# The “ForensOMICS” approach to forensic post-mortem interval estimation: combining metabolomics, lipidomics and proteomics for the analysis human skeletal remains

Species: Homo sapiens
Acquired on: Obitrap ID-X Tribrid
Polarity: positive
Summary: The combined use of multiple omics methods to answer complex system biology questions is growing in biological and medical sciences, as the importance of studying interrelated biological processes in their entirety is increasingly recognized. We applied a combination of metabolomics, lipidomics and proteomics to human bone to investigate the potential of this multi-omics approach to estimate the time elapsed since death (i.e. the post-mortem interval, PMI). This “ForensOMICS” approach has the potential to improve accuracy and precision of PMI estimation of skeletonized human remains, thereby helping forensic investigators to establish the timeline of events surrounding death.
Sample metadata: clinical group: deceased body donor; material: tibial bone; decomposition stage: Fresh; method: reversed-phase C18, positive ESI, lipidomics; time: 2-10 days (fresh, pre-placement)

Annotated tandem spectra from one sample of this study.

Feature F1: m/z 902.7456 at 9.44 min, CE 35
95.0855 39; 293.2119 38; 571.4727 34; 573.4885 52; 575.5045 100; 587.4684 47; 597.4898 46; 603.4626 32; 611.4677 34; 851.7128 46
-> Ion C55H100NO8+, likely [M+NH4]+ of C55H96O8; structure open. Class: Glycerolipids. Estimated probability 0.93.

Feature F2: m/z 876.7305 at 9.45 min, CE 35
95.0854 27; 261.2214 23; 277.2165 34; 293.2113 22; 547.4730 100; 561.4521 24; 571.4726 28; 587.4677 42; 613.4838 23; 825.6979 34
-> Ion formula probably C53H98NO8+.

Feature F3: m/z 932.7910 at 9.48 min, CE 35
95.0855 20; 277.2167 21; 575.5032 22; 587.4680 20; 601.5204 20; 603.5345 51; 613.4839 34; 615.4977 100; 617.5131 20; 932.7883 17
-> Ion formula probably C57H106NO8+.

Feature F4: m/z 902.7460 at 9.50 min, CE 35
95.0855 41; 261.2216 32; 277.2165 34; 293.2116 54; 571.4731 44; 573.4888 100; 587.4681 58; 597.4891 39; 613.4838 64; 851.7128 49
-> Ion C55H100NO8+, likely [M+NH4]+ of C55H96O8; structure open. Estimated probability 0.93.

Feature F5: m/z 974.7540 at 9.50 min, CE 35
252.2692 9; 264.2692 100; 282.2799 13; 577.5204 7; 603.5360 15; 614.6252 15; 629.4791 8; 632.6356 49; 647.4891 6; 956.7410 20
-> Ion C54H104NO13+, likely [M+H]+ of C54H103NO13; structure open. Estimated probability 0.98.

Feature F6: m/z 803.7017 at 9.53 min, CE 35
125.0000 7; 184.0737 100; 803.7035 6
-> [M+H]+ of SM 41:0;O2, C46H95N2O6P (rule-based lipid annotation).

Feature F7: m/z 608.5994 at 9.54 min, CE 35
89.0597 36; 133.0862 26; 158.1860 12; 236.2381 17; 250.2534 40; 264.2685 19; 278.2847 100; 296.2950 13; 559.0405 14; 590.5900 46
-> Ion C39H78NO3+, likely [M+H]+ of C39H77NO3; structure open. Estimated probability 0.98.

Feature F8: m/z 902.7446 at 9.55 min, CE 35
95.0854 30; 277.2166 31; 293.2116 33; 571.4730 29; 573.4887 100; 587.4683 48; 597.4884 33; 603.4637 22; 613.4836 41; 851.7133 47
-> Ion C55H100NO8+, likely [M+NH4]+ of C55H96O8; structure open. Estimated probability 0.94.

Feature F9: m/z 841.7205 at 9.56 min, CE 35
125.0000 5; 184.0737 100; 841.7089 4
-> [M+H]+ of SM 44:2;O2, C49H97N2O6P. Estimated probability 1.00.

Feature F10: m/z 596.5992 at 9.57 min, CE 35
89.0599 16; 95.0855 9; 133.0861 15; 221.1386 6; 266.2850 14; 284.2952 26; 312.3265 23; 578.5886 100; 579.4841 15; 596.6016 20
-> Ion C38H78NO3+, likely [M+H]+ of C38H77NO3; structure open. Class: Sphingolipids. Estimated probability 0.99.

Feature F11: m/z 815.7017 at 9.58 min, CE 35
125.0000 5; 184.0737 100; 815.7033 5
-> Ion C47H96N2O6P+, likely [M+H]+ of C47H95N2O6P; structure open. Estimated probability 0.90.

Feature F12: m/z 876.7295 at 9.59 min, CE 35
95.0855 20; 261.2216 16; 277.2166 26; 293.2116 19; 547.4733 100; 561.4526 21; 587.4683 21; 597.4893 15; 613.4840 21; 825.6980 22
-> Ion formula probably C53H98NO8+.

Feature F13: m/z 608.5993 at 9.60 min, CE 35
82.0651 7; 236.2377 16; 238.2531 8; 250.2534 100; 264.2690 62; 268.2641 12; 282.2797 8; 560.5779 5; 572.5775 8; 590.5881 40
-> Level 3: Cer 39:1;O2 | C39H77NO3 | [M+H]+. Sum composition; the individual chains are not resolved.

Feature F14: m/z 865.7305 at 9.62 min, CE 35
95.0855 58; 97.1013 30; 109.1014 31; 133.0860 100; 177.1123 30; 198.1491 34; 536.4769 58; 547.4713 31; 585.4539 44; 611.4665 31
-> The ion is C56H97O6+. Estimated probability 0.93.

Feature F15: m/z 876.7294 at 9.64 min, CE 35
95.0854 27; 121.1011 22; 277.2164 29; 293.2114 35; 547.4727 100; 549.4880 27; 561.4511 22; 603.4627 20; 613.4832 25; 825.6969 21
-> Ion formula probably C53H98NO8+.

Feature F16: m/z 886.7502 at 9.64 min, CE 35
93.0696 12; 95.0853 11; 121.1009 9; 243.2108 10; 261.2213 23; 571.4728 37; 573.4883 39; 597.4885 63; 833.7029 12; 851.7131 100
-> Ion C55H100NO7+, likely [M+NH4]+ of C55H96O7; structure open. Class: Glycerolipids. Estimated probability 0.94.

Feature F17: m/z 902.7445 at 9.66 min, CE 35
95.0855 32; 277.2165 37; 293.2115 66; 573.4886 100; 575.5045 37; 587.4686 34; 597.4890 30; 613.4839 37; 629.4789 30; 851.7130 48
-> Ion C55H100NO8+, likely [M+NH4]+ of C55H96O8; structure open. Class: Glycerolipids. Estimated probability 0.95.

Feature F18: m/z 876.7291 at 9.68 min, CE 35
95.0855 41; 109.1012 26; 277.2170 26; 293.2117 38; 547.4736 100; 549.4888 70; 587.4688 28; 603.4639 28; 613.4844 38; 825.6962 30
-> Ion formula probably C53H98NO8+.

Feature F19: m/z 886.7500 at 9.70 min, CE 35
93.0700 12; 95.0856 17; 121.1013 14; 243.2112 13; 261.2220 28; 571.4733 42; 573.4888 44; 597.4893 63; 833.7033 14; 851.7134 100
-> Ion C55H100NO7+, likely [M+NH4]+ of C55H96O7; structure open. Class: Glycerolipids. Estimated probability 0.95.

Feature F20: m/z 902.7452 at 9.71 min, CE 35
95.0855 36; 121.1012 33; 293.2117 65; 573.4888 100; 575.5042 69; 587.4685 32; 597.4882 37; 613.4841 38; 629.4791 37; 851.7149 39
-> Ion C55H100NO8+, likely [M+NH4]+ of C55H96O8; structure open. Estimated probability 0.94.

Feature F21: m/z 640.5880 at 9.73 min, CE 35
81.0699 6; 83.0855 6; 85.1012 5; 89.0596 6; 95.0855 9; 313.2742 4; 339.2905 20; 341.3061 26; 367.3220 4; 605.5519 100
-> diacylglycerol; DG 18:0_18:1; C39H74O5; [M+NH4]+. Chain lengths come from the fragments; sn-positions and double-bond positions are open.

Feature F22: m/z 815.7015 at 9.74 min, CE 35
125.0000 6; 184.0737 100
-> Ion C47H96N2O6P+, likely [M+H]+ of C47H95N2O6P; structure open. Estimated probability 0.91.

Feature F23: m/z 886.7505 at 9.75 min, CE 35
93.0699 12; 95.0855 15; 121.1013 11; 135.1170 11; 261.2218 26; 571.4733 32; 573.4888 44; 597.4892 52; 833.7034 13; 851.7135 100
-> Ion C55H100NO7+, likely [M+NH4]+ of C55H96O7; structure open. Class: Glycerolipids. Estimated probability 0.95.

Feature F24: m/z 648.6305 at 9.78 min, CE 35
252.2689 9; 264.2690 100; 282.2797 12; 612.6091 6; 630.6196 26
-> Lipid: Cer 18:1;O2/24:1 (C42H81NO3, [M+H]+). Double-bond positions are not determined.

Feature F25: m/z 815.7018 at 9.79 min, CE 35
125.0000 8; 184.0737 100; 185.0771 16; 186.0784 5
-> sphingomyelin; SM 42:1;O2; C47H95N2O6P; [M+H]+.

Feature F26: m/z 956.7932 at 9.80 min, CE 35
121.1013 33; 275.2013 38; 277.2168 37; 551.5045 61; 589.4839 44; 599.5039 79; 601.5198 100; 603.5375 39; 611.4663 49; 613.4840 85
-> The ion is C59H106NO8+. Estimated probability 0.95.

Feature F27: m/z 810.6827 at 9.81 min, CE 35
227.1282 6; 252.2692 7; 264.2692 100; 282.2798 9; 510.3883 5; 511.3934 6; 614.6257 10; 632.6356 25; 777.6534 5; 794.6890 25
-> Fragments are those of a hexosylceramide. Mass fits HexCer 18:1;O2/24:1, C48H91NO8, as [M+H]+. Double-bond positions are not determined.

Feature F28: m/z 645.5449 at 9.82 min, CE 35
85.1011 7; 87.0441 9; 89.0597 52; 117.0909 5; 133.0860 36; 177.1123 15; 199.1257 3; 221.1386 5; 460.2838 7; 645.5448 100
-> Ion formula probably C39H74NaO5+.

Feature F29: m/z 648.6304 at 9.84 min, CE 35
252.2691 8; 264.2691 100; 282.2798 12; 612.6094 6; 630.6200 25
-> [M+H]+ of Cer 18:1;O2/24:1, C42H81NO3 (rule-based lipid annotation).

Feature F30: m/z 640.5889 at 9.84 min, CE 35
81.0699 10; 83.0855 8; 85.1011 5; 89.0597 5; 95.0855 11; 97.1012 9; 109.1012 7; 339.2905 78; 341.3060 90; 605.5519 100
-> Level 3: DG 18:0_18:1 | C39H74O5 | [M+NH4]+. Chain lengths come from the fragments; sn-positions and double-bond positions are open.

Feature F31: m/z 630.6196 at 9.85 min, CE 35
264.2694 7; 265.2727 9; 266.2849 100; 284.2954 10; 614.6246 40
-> The ion is C42H80NO2+. Estimated probability 0.94.

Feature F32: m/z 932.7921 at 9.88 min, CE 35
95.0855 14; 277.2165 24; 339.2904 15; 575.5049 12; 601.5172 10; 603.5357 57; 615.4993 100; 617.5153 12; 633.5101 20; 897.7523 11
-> Ion formula probably C57H106NO8+.

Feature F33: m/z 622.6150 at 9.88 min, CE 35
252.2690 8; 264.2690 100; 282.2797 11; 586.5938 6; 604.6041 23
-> ceramide; Cer 18:1;O2/22:0; C40H79NO3; [M+H]+. Double-bond positions are not determined.

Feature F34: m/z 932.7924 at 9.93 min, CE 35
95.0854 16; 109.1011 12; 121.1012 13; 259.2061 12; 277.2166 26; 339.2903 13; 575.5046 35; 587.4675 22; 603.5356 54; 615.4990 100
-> Ion formula probably C57H106NO8+.

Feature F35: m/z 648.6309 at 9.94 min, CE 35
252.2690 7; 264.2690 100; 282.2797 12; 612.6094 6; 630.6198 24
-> [M+H]+ of Cer 18:1;O2/24:1, C42H81NO3 (rule-based lipid annotation).

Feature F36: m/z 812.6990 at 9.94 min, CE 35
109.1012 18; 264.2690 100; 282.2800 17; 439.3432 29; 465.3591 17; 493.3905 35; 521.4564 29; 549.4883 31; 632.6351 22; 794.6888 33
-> Fragments are those of a hexosylceramide. Mass fits HexCer 18:1;O2/24:0, C48H93NO8, as [M+H]+.

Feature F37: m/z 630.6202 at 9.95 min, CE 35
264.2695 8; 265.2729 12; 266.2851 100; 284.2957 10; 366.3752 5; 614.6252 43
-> The ion is C42H80NO2+. Estimated probability 0.94.

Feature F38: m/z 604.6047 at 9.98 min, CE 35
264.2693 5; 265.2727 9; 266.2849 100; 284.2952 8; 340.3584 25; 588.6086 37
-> The ion is C40H78NO2+. Estimated probability 0.93.
